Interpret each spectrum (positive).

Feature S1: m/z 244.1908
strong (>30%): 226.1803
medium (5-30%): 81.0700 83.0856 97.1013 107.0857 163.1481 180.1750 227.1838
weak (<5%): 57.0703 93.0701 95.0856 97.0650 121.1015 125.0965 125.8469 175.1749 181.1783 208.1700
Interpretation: Ion C13H26NO3+, likely [M+H]+ of C13H25NO3; structure open. Class: Fatty Acyls. (p = 0.96). Eluted at 363 s.
Possible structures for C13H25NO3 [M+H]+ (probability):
13-amino-13-oxotridecanoic acid, NC(=O)CCCCCCCCCCCC(=O)O (in silico) 0.21
other 0.79
Peak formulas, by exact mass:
81.0700 C6H9+
83.0856 C6H11+
95.0856 C7H11+
97.1013 C7H13+
107.0857 C8H11+
125.0965 C8H13O+
163.1481 C12H19+
180.1750 C12H22N+
208.1700 C13H22NO+
226.1803 C13H24NO2+

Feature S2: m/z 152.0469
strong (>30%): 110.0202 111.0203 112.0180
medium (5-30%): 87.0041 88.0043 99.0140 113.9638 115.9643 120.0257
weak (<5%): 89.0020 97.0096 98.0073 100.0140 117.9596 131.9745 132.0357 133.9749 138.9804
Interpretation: No confident match or formula. Eluted at 364 s.

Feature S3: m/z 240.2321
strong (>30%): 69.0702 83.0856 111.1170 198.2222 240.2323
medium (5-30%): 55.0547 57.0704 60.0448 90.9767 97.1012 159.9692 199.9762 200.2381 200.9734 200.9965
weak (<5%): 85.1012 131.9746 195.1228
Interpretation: Ion formula C15H30NO+; adduct and structure open. (p = 0.98). Eluted at 364 s.
Peak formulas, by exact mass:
55.0547 C4H7+
57.0704 C4H9+
60.0448 C2H6NO+
69.0702 C5H9+
83.0856 C6H11+
85.1012 C6H13+
97.1012 C7H13+
111.1170 C8H15+
198.2222 C13H28N+
240.2323 precursor

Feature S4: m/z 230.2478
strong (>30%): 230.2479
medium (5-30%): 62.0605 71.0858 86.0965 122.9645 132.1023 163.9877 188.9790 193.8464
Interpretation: Ion C14H32NO+, likely [M+H]+ of C14H31NO; structure open. (p = 0.97). Eluted at 365 s.
Peak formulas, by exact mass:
62.0605 C2H8NO+
71.0858 C5H11+
86.0965 C5H12N+
230.2479 precursor

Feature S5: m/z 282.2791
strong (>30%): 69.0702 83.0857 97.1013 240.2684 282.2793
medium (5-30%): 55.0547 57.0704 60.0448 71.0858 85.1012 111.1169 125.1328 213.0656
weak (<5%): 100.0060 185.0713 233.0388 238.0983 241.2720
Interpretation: Ion formula C18H36NO+; adduct and structure open. (p = 1.00). Eluted at 369 s.
Possible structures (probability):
N-[(E)-hexadec-2-enyl]acetamide, CCCCCCCCCCCCCC=CCNC(C)=O as [M+H]+ 0.44
N-[(2S,3R)-3-hydroxyhexadecan-2-yl]acetamide, CCCCCCCCCCCCCC(O)C(C)NC(C)=O as [M+H-H2O]+ 0.08
other 0.48
Peak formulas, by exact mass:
55.0547 C4H7+
57.0704 C4H9+
60.0448 C2H6NO+
69.0702 C5H9+
71.0858 C5H11+
83.0857 C6H11+
85.1012 C6H13+
97.1013 C7H13+
111.1169 C8H15+
125.1328 C9H17+
240.2684 C16H34N+
282.2793 precursor

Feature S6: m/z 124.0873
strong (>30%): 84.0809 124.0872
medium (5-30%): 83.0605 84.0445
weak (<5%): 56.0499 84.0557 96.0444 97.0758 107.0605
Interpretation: Ion C6H10N3+, likely [M+H]+ of C6H9N3; structure open. (p = 0.98). Eluted at 371 s.
Possible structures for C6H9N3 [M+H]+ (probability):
2-amino-4,6-dimethylpyrimidine, Cc1cc(C)nc(N)n1 0.44
2,5-dimethylpyrimidin-4-amine, Cc1ncc(C)c(N)n1 0.07
other 0.49
Peak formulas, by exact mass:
83.0605 C4H7N2+
84.0557 C3H6N3+
84.0809 C5H10N+
107.0605 C6H7N2+
124.0872 precursor

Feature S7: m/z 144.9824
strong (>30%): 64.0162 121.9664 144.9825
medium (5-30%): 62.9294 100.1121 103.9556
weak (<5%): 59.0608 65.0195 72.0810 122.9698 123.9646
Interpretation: Unknown. Eluted at 371 s.

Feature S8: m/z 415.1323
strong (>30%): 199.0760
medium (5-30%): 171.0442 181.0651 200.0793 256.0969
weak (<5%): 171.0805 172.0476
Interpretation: Best structure, with high confidence: nafcillin, CCOc1ccc2ccccc2c1C(O)=NC1C(=O)N2C1SC(C)(C)C2C(=O)O (C21H22N2O5S, [M+H]+). Class: Carboxylic acids and derivatives. (p = 0.95). Eluted at 372 s.
Possible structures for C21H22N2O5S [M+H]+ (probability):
nafcillin, CCOc1ccc2ccccc2c1C(O)=NC1C(=O)N2C1SC(C)(C)C2C(=O)O 0.95
other 0.05
Peak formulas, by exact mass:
256.0969 C15H14NO3+

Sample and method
Species: Staphylococcus aureus
MS platform: Q Exactive
Preparation in this study: Culture supernatants sampled every 30 min up to 210 min; reverse phase C18 LC-MS/MS, positive electrospray, Q Exactive.
Sample: medium: cation-adjusted Mueller-Hinton broth; material: culture supernatant; method: C18 reverse phase, positive mode, Q Exactive; time: 090 min
Project: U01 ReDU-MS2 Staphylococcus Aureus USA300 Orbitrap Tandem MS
